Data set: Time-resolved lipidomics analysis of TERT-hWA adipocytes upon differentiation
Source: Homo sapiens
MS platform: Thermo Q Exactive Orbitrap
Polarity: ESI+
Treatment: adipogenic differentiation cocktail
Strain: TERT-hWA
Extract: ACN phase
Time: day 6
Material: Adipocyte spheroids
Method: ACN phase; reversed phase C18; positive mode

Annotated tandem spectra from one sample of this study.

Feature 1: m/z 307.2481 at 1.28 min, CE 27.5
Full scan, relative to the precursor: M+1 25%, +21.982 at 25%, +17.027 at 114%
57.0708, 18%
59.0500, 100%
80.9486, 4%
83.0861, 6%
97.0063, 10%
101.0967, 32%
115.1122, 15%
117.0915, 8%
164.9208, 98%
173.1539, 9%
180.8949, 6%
Assigned ions: 101.0967 C6H13O+, 59.0500 C3H7O+, 57.0708 C4H9+. C16H35O5+; most likely C16H34O5 as [M+H]+. No structure assigned. (p = 0.99).
Structure candidates for C16H34O5 [M+H]+, most likely first: CCCCOCC(C)OCC(C)OCC(C)OCC(C)O 16%; 3-[3-[3-(3-butoxypropoxy)propoxy]propoxy]propan-1-ol, CCCCOCCCOCCCOCCCOCCCO 15%; 2-[2-[2-(2-butoxypropoxy)propoxy]propoxy]propan-1-ol, CCCCOC(C)COC(C)COC(C)COC(C)CO 4%; none of these 65%

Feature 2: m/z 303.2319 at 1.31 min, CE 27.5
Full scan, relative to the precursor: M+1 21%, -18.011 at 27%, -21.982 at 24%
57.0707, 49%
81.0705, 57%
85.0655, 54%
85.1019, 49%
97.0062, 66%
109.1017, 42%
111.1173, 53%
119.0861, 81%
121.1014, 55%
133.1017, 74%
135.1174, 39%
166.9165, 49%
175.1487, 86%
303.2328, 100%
Ion formula C20H31O2+; adduct and structure open. (p = 1.00).
Structure candidates for C20H30O2 [M+H]+, most likely first: pentacycloanammoxic acid, O=C(O)CCCCCCCC1CC2C1C1C3C4CCC4C3C21 4%; CC1(CCCCCCC(=O)O)CC2CC1C1C3C=CC(C3)C21 4%; C=CC1(C)C=C2CCC3C(C)(C(=O)O)CCCC3(C)C2CC1 3%; none of these 89%

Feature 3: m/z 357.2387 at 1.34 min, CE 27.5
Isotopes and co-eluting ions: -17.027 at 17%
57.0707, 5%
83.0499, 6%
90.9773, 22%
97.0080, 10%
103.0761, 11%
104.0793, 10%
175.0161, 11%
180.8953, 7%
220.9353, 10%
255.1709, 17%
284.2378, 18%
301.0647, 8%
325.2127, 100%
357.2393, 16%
Ion formula C18H33N2O5+; adduct and structure open. This ion alone may not settle the call. (p = 0.92)

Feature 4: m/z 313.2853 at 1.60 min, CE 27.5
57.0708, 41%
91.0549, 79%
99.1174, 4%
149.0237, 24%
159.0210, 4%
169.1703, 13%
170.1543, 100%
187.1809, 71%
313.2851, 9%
Fragment formulas: 170.1543 C10H20NO+, 91.0549 C7H7+. C18H37N2O2+; most likely C18H36N2O2 as [M+H]+. No structure assigned. (p = 0.98)

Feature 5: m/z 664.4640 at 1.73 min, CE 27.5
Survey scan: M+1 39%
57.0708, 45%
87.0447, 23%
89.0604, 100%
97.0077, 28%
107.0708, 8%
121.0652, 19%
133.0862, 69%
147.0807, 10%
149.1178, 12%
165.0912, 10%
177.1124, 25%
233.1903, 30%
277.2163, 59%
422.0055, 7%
Peaks explained: 277.2163 C18H29O2+, 133.0862 C6H13O3+, 89.0604 C4H9O2+, 57.0708 C4H9+. C34H66NO11+; most likely C34H62O11 as [M+NH4]+. No structure assigned. (p = 0.95).
Structure candidates for C34H62O11 [M+NH4]+, most likely first: Oxtoxynol-10, CC(C)(C)CC(C)(C)c1ccc(OCCOCCOCCOCCOCCOCCOCCOCCOCCOCCO)cc1 48%; CCCCCCCCc1ccc(OCCOCCOCCOCCOCCOCCOCCOCCOCCOCCO)cc1 10%; none of these 42%

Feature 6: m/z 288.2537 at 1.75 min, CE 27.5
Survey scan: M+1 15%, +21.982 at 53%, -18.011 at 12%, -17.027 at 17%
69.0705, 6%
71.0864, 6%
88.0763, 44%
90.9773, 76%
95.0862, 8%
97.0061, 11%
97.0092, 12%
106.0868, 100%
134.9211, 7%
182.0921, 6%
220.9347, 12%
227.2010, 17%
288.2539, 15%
Fragments: 227.2010 C14H27O2+, 106.0868 C4H12NO2+, 95.0862 C7H11+, 88.0763 C4H10NO+. [M+H]+ of C16H33NO3: Lauryl diethanolamide, CCCCCCCCCCCC(=O)N(CCO)CCO, or an isomer much like it. Likely class: Fatty Acyls. (p = 0.93).
Structure candidates for C16H33NO3 [M+H]+, most likely first: Lauryl diethanolamide, CCCCCCCCCCCC(=O)N(CCO)CCO 93%; none of these 7%

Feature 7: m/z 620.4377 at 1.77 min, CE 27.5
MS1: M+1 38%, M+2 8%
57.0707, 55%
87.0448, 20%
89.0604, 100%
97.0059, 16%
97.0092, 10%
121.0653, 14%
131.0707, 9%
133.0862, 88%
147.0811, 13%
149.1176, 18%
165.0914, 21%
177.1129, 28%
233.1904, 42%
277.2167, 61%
Peaks explained: 133.0862 C6H13O3+, 89.0604 C4H9O2+. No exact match. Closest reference: Nonoxynol-9, CCCCCCCCCc1ccc(OCCOCCOCCOCCOCCOCCOCCOCCOCCO)cc1 ([M+NH4]+ 634.4525), shifted by -14.0157 (-CH2). Likely C32H58O10, observed as [M+NH4]+. The formula is firmer than the structure.

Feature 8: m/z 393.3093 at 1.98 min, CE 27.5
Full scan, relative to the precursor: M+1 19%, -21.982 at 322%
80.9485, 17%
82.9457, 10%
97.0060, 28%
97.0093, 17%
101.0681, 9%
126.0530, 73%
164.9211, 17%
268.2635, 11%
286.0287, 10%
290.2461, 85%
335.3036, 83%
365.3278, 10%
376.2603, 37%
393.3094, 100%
Ion formula C21H42N2NaO3+; adduct and structure open. This ion alone may not settle the call. (p = 0.95)

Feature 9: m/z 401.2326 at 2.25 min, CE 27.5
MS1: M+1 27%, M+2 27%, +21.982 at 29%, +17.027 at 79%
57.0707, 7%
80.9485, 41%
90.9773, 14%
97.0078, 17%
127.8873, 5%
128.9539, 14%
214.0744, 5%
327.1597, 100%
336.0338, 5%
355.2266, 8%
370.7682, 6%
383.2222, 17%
Peaks explained: 383.2222 C24H31O4+, 327.1597 C20H23O4+, 57.0707 C4H9+. C24H33O5+; most likely C24H32O5 as [M+H]+. No structure assigned. (p = 0.94)

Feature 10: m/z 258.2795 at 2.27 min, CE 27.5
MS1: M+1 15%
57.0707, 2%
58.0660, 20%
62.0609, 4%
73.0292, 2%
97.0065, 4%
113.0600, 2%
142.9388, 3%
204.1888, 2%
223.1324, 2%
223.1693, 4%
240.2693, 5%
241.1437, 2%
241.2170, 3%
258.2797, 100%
Ion formula C16H36NO+; adduct and structure open. (p = 0.95)

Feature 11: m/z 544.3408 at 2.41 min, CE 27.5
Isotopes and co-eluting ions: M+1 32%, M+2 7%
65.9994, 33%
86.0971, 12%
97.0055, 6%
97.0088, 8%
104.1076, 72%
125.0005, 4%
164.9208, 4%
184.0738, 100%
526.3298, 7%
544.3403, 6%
Fragment formulas: 184.0738 C5H15NO4P+, 104.1076 C5H14NO+, 86.0971 C5H12N+. Fragments are those of a lysophosphatidylcholine. Mass fits LPC 20:4, C28H50NO7P, as [M+H]+.

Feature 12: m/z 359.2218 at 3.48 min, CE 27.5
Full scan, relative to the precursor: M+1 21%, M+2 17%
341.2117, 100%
C22H31O4+; most likely C22H30O4 as [M+H]+. No structure assigned. Likely class: Benzopyrans. (p = 1.00).
Structure candidates for C22H30O4 [M+H]+, most likely first: delta(9)-Tetrahydrocannabinolic acid, CCCCCc1cc2c(c(O)c1C(=O)O)C1C=C(C)CCC1C(C)(C)O2 44%; CCCCCc1cc2c(c(O)c1C(=O)O)C1C3C(CCC3(C)O2)C1(C)C 12%; CCCCCc1cc2c3c(c1C(=O)O)OC1(C)CCC(C3C1)C(C)(C)O2 8%; Thca-b, CCCCCc1cc(O)c2c(c1C(=O)O)OC(C)(C)C1CCC(C)=CC21 6%; CCCCc1cc2c(c(O)c1C(=O)O)C1(C)C=C(C)CCC1C(C)(C)O2 6%; none of these 24%

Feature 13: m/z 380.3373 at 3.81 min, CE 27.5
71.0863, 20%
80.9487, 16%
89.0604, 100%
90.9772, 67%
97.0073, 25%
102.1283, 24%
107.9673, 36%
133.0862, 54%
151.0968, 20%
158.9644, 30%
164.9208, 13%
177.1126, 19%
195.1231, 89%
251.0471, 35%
Fragment formulas: 195.1231 C8H19O5+, 151.0968 C6H15O4+, 71.0863 C5H11+. Ion formula C20H46NO5+; adduct and structure open. Likely class: Organooxygen compounds. (p = 0.96)

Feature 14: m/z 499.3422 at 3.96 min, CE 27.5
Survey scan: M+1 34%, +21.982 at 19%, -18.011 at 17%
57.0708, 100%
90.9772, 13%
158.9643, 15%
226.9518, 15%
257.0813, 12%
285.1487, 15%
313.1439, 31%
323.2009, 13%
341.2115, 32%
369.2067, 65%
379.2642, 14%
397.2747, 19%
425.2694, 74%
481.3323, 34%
Fragment formulas: 481.3323 C31H45O4+, 425.2694 C27H37O4+, 369.2067 C23H29O4+, 57.0708 C4H9+. C31H47O5+; most likely C31H46O5 as [M+H]+. No structure assigned. (p = 0.92)

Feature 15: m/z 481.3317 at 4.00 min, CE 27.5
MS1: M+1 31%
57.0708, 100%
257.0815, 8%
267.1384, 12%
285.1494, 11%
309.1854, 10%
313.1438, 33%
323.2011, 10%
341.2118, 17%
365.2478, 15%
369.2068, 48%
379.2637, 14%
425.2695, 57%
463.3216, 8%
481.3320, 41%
Main product ions: 425.2695 C27H37O4+, 369.2068 C23H29O4+, 313.1438 C19H21O4+, 57.0708 C4H9+. Ion formula C31H45O4+; adduct and structure open. (p = 0.98)

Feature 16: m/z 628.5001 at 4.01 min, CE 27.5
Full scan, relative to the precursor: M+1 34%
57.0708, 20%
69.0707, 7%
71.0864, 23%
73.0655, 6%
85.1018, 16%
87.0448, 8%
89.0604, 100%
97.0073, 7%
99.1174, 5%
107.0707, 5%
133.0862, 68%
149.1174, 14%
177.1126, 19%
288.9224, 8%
Main product ions: 133.0862 C6H13O3+, 89.0604 C4H9O2+, 71.0864 C5H11+. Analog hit: Polidocanol | CCCCCCCCCCCCOCCOCCOCCOCCOCCOCCOCCOCCOCCO | [M+NH4]+ | delta +28.0313 | +C2H4. Likely C32H66O10, observed as [M+NH4]+. Reads as C2H4 more (chain two carbons longer, or two methyls). The scaffold is a hypothesis.

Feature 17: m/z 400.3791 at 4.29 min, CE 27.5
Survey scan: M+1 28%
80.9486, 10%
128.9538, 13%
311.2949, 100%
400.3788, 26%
Ion formula C24H50NO3+; adduct and structure open. (p = 0.99).
Structure candidates for C24H50NO3 [M]+, most likely first: 2-hydroxyethyl-dimethyl-(2-octadecanoyloxyethyl)azanium, CCCCCCCCCCCCCCCCCC(=O)OCC[N+](C)(C)CCO 43%; none of these 57%

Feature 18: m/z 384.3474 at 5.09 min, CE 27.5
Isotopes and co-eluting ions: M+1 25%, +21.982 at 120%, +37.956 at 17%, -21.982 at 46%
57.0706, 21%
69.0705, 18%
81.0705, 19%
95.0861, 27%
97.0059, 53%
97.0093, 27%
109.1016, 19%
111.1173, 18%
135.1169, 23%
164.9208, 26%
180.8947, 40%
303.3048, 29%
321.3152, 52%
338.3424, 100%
Ion formula C23H46NO3+; adduct and structure open. (p = 0.96)

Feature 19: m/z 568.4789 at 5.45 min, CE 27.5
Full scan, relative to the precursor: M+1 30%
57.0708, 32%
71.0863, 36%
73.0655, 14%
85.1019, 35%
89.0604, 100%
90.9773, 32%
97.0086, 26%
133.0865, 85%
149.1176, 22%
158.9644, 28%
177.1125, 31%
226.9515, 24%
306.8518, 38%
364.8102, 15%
Peaks explained: 149.1176 C7H17O3+, 85.1019 C6H13+, 73.0655 C4H9O+, 71.0863 C5H11+, 57.0708 C4H9+. C30H66NO8+; most likely C30H62O8 as [M+NH4]+. No structure assigned. Likely class: Organooxygen compounds. (p = 0.97).
Structure candidates for C30H62O8 [M+NH4]+, most likely first: CCCCCCCCCCCCCCCCOCCOCCOCCOCCOCCOCCOCCO 51%; none of these 49%

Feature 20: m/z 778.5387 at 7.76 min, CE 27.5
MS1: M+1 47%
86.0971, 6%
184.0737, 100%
Main product ions: 184.0737 C5H15NO4P+, 86.0971 C5H12N+. phosphatidylcholine; PC 36:6; C44H76NO8P; [M+H]+.

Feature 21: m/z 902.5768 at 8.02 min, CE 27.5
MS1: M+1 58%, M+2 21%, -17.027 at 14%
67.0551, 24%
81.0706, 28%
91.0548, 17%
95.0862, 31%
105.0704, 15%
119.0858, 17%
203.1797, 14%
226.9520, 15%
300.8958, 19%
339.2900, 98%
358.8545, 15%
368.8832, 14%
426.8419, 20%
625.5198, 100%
Assigned ions: 339.2900 C21H39O3+, 95.0862 C7H11+, 81.0706 C6H9+. phosphatidylinositol; PI 38:5; C47H81O13P; [M+NH4]+.

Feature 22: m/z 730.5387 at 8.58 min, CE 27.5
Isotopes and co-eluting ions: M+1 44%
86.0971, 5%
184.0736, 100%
Fragment formulas: 184.0736 C5H15NO4P+, 86.0971 C5H12N+. Ion formula C40H77NO8P+; adduct and structure open. Likely class: Glycerophospholipids. (p = 1.00)

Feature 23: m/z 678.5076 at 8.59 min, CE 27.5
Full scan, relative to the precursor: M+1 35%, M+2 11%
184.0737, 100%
C36H73NO8P+; most likely C36H72NO8P as [M+H]+. No structure assigned. Likely class: Glycerophospholipids. (p = 1.00)

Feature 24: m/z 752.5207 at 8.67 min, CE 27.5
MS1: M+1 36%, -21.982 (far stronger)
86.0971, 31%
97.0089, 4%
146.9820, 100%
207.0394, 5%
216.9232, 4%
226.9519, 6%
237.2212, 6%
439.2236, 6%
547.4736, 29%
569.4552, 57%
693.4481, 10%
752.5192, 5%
Assigned ions: 693.4481 C37H67NaO8P+, 547.4736 C35H63O4+, 146.9820 C2H5NaO4P+, 86.0971 C5H12N+. Ion formula C40H76NNaO8P+; adduct and structure open. Likely class: Glycerophospholipids. (p = 0.93)

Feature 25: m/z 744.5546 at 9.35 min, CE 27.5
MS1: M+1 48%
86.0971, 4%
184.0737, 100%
Ion formula C41H79NO8P+; adduct and structure open. Likely class: Glycerophospholipids. (p = 1.00)

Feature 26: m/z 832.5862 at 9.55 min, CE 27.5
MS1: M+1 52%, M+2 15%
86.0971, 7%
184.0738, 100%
Assigned ions: 184.0738 C5H15NO4P+, 86.0971 C5H12N+. Level 3: PC 40:7 | C48H82NO8P | [M+H]+.

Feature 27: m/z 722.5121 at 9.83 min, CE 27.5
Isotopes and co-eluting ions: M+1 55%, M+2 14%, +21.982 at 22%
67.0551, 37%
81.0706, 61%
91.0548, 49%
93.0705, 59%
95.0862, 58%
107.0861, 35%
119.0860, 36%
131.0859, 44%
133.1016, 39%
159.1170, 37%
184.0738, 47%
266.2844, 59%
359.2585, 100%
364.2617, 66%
Fragment formulas: 364.2617 C18H39NO4P+, 359.2585 C23H35O3+, 81.0706 C6H9+. Ion formula C41H73NO7P+; adduct and structure open. Likely class: Glycerophospholipids. (p = 1.00)

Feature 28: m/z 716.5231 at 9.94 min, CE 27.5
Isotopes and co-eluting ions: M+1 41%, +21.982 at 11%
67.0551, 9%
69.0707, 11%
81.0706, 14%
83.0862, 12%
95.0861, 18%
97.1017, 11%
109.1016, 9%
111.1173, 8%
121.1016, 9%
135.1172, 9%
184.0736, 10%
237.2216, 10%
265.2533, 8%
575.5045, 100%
Peaks explained: 575.5045 C37H67O4+, 95.0861 C7H11+, 81.0706 C6H9+. Ion formula C39H75NO8P+; adduct and structure open. Likely class: Glycerophospholipids. (p = 1.00)

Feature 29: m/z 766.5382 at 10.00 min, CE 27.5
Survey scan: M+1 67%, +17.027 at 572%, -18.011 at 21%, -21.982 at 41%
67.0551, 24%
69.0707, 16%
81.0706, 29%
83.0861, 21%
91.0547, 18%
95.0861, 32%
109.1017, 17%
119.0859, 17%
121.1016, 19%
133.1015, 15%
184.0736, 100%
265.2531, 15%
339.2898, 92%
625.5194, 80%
Assigned ions: 339.2898 C21H39O3+, 184.0736 C5H15NO4P+, 95.0861 C7H11+, 81.0706 C6H9+. Ion formula C43H77NO8P+; adduct and structure open. Likely class: Glycerophospholipids. (p = 1.00)

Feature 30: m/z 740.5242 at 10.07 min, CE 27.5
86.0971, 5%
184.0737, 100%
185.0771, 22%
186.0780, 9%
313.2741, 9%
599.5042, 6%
Fragment formulas: 599.5042 C39H67O4+, 313.2741 C19H37O3+, 184.0737 C5H15NO4P+, 86.0971 C5H12N+. Ion formula C41H75NO8P+; adduct and structure open. Likely class: Glycerophospholipids. (p = 1.00)

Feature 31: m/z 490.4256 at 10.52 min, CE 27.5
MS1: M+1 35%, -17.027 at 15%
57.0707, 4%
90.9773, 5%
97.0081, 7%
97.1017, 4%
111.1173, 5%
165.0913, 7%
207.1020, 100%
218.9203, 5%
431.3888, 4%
Fragment formulas: 431.3888 C29H51O2+, 207.1020 C12H15O3+, 165.0913 C10H13O2+, 111.1173 C8H15+. Formula C31H52O3, ion [M+NH4]+. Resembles alpha-TOCHOPHERYL ACETATE (CC(=O)Oc1c(C)c(C)c2c(c1C)CCC(C)(CCCC(C)CCCC(C)CCCC(C)C)O2) but not peak for peak; possibly an isomer. Branching and double-bond position are not determined by this spectrum. Belongs to Lipids and lipid-like molecules > Prenol lipids.

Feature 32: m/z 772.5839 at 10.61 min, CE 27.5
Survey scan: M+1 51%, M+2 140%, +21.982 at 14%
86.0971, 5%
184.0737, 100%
C43H83NO8P+; most likely C43H82NO8P as [M+H]+. No structure assigned. Likely class: Glycerophospholipids. (p = 0.99)

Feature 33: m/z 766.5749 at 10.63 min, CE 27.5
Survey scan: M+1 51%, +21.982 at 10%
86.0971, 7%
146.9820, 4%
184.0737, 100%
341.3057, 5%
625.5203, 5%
Assigned ions: 625.5203 C41H69O4+, 341.3057 C21H41O3+, 184.0737 C5H15NO4P+, 86.0971 C5H12N+. Ion formula C44H81NO7P+; adduct and structure open. (p = 1.00)
